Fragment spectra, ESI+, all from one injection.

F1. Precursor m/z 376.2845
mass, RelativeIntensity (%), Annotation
70.065, 16, C4H8N+
81.070, 9, C6H9+
93.070, 15, C7H9+
95.086, 14, C7H11+
107.086, 17, C8H11+
109.101, 11, C8H13+
114.102, 5, 
116.070, 100, C5H10NO2+
117.073, 5, 
121.101, 9, 
123.117, 7, 
133.102, 5, C10H13+
135.117, 6, C10H15+
137.132, 7, 
149.132, 11, C11H17+
157.101, 8, C12H13+
163.147, 11, C12H19+
191.143, 9, 
243.211, 7, C18H27+
261.221, 16, C18H29O+
306.207, 18, 
376.284, 57, precursor
Interpretation: Level 3: related to FA 18:3 amide of leucine, with -CH4 (-16.0313 Da). (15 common, 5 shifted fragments) That gives C23H37NO3 ([M+H]+). Treat the relationship as a lead only. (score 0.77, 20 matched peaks). RT = 768 s

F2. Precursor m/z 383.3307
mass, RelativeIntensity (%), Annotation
81.070, 22, C6H9+
93.070, 15, C7H9+
95.086, 41, C7H11+
105.070, 13, C8H9+
107.085, 23, C8H11+
109.101, 18, C8H13+
119.086, 15, C9H11+
121.101, 18, 
133.101, 15, C10H13+
137.132, 26, 
145.101, 15, C11H13+
157.101, 18, C12H13+
159.117, 18, C12H15+
183.117, 13, C14H15+
197.132, 14, C15H17+
211.148, 19, C16H19+
248.165, 13, 
260.164, 15, 
271.242, 25, C20H31+
356.295, 19, 
365.320, 47, C27H41+ loss of H2O
383.331, 100, precursor
Interpretation: The ion is C27H43O+. RT = 804 s.
Candidates for C27H44O2 [M+H-H2O]+, with the chance of each: 0.06 CC1=C(C=CC2=C3CCC(C(C)CCCC(C)C)C3(C)CCC2)CC(O)CC1O; 0.05 CC(C)CCCC(C)C1CC=C2C(=CC=C3CC(O)CCC3(C)O)CCCC21C; 0.05 C=C1CCC(O)CC1=CC=C1C(O)CCC2(C)C1CCC2C(C)CCCC(C)C; 0.84 none of these

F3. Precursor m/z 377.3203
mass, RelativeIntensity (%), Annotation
69.070, 4, C5H9+
81.071, 5, C6H9+
83.085, 3, C6H11+
91.054, 3, C7H7+
93.070, 6, C7H9+
95.085, 9, C7H11+
107.085, 6, C8H11+
109.101, 5, C8H13+
119.085, 3, C9H11+
121.101, 5, 
123.116, 4, 
137.133, 3, 
142.077, 5, 
149.133, 5, C11H17+
157.101, 41, C12H13+
158.103, 7, 
159.116, 16, C12H15+
160.120, 3, 
171.117, 4, C13H15+
251.179, 4, C19H23+
253.195, 5, C19H25+
377.320, 100, precursor
Interpretation: The ion is C28H41+. RT = 804 s

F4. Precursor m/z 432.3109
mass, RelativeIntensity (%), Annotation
81.070, 14, C6H9+
95.085, 34, C7H11+
105.070, 9, C8H9+
107.086, 16, C8H11+
109.101, 23, C8H13+
119.085, 10, C9H11+
121.101, 15, 
123.116, 14, 
133.101, 12, C10H13+
135.117, 10, C10H15+
137.132, 31, 
145.101, 10, C11H13+
147.080, 11, C10H11O+
147.116, 11, C11H15+
149.132, 10, C11H17+
177.163, 10, C13H21+
399.252, 11, 
413.268, 13, 
414.300, 45, C26H40NO3+ loss of H2O
415.304, 11, 
430.299, 10, 
432.310, 100, precursor
Interpretation: The ion is C26H42NO4+. RT = 811 s

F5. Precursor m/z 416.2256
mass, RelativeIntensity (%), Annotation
81.070, 9, C6H9+
91.054, 33, C7H7+
95.086, 20, C7H11+
105.070, 9, C8H9+
107.085, 8, C8H11+
109.101, 10, C8H13+
111.117, 7, C8H15+
121.101, 6, 
123.117, 9, 
131.086, 6, C10H11+
137.133, 14, 
138.037, 11, C7H8NS+
145.101, 6, C11H13+
152.053, 11, C8H10NS+
354.225, 100, C23H32NS+ loss of CH2O3
355.229, 23, 
380.205, 6, C24H30NOS+ loss of 2 H2O
397.309, 10, 
398.215, 34, C24H32NO2S+ loss of H2O
399.218, 8, 
414.300, 9, 
416.226, 69, precursor
Interpretation: C24H34NO3S+; most likely C24H33NO3S as [M+H]+. No structure assigned. RT = 814 s

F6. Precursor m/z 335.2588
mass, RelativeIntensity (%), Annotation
93.070, 3, C7H9+
95.049, 4, C6H7O+
95.086, 5, C7H11+
107.086, 4, C8H11+
109.065, 34, C7H9O+
119.085, 3, C9H11+
123.080, 4, C8H11O+
279.196, 6, C17H27O3+ loss of C4H8
335.259, 100, precursor
Interpretation: The ion is C21H35O3+. RT = 854 s

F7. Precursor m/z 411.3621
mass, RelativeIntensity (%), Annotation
81.070, 28, C6H9+
95.086, 65, C7H11+
105.070, 12, C8H9+
109.101, 13, C8H13+
123.117, 12, 
133.101, 10, C10H13+
137.132, 75, 
143.085, 12, C11H11+
145.100, 14, C11H13+
157.101, 13, C12H13+
159.117, 14, C12H15+
185.133, 12, C14H17+
197.132, 14, C15H17+
199.148, 13, C15H19+
211.148, 16, C16H19+
246.149, 23, 
278.175, 16, 
382.274, 34, 
393.351, 37, C29H45+ loss of H2O
394.356, 12, 
394.404, 13, 
411.361, 100, precursor
Interpretation: The ion is C29H47O+. RT = 875 s

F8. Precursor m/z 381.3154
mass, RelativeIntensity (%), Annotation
69.070, 32, C5H9+
81.070, 17, C6H9+
95.085, 21, C7H11+
107.085, 9, C8H11+
109.101, 19, C8H13+
111.117, 56, C8H15+
143.085, 8, C11H11+
145.101, 9, C11H13+
157.101, 16, C12H13+
159.117, 10, C12H15+
169.101, 9, C13H13+
183.117, 8, C14H15+
197.132, 9, C15H17+
211.148, 16, C16H19+
213.164, 8, C16H21+
251.180, 26, C19H23+
253.195, 14, C19H25+
269.190, 20, C19H25O+
271.205, 9, C19H27O+
363.305, 36, C27H39+ loss of H2O
364.308, 10, 
381.315, 100, precursor
Interpretation: The ion is C27H41O+. Class: Steroids and steroid derivatives. RT = 902 s

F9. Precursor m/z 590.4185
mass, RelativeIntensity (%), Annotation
81.070, 8, C6H9+
83.086, 5, C6H11+
91.055, 4, 
93.070, 4, 
95.086, 12, C7H11+
97.065, 3, 
97.101, 5, C7H13+
107.086, 4, 
109.101, 7, C8H13+
119.086, 5, C9H11+
121.101, 5, 
123.117, 4, 
129.055, 19, C6H9O3+
133.102, 6, C10H13+
135.117, 3, 
147.117, 3, 
156.042, 9, C3H11NO4P+
343.337, 5, C25H43+
435.383, 100, C28H51O3+
436.387, 32, 
437.390, 4, 
590.418, 32, precursor
Interpretation: The ion is C31H61NO7P+. Class: Glycerophospholipids. RT = 907 s

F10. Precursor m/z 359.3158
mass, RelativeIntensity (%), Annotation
67.055, 4, C5H7+
69.070, 3, C5H9+
71.086, 14, C5H11+
81.070, 15, C6H9+
83.086, 10, C6H11+
85.101, 18, C6H13+
95.086, 39, C7H11+
97.101, 16, C7H13+
99.117, 3, C7H15+
109.101, 22, C8H13+
111.117, 10, C8H15+
113.133, 4, 
123.117, 14, 
137.132, 10, 
151.148, 4, C11H19+
249.257, 8, C18H33+
267.268, 86, C18H35O+ loss of C3H8O3
268.271, 16, 
285.279, 11, C18H37O2+ loss of C3H6O2
341.305, 100, C21H41O3+ loss of H2O
342.308, 25, 
343.311, 3, 
Interpretation: C21H42O4, [M+H]+: MG 18:0 or an isomer (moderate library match). The spectrum gives chain length, not branching or attachment site. Belongs to monoacylglycerol. RT = 934 s

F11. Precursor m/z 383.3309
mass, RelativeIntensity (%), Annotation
81.070, 8, C6H9+
95.086, 9, C7H11+
143.085, 7, C11H11+
145.102, 9, C11H13+
155.086, 7, C12H11+
157.101, 21, C12H13+
159.117, 13, C12H15+
169.101, 10, C13H13+
171.117, 9, C13H15+
183.117, 11, C14H15+
185.132, 12, C14H17+
197.133, 14, C15H17+
199.148, 12, C15H19+
211.148, 20, C16H19+
213.164, 11, C16H21+
225.164, 12, C17H21+
239.179, 7, C18H23+
253.196, 7, C19H25+
365.320, 50, C27H41+ loss of H2O
366.324, 13, 
381.299, 8, 
383.331, 100, precursor
Interpretation: The ion is C27H43O+. Class: Steroids and steroid derivatives. RT = 943 s.
Candidates, with the chance of each: 0.08 CC(C)CCCC(C)C1CC=C2C3=C(CCC21C)C1(C)CCC(O)CC1=CC3 as [M+H]+; 0.06 CC(C)CCCC(C)C1CCC2C3C(O)C=C4CC(O)CCC4(C)C3CC(O)C12C as [M+H-2H2O]+; 0.86 none of these

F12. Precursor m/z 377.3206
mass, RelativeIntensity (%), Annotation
69.070, 4, C5H9+
81.070, 2, C6H9+
93.070, 4, C7H9+
95.086, 4, C7H11+
107.086, 5, C8H11+
109.101, 2, C8H13+
121.101, 2, 
123.116, 2, 
137.133, 3, 
142.078, 3, 
149.133, 4, C11H17+
155.085, 2, C12H11+
157.101, 44, C12H13+
158.104, 6, 
159.117, 19, C12H15+
160.120, 2, 
171.118, 3, C13H15+
197.133, 2, C15H17+
251.179, 3, C19H23+
253.194, 2, C19H25+
375.305, 4, 
377.321, 100, precursor
Interpretation: The ion is C28H41+. RT = 945 s

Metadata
Species: Dictyonella (sponge)
Sample metadata: method: C18 reversed phase, positive ESI, Bruker ImpactII Qq-TOF; material: frozen sponge tissue; setting: Solomon Islands; extract: dichloromethane-methanol (1:1)
Dataset: Mass spec data for marine sponges of disparate phylogeny
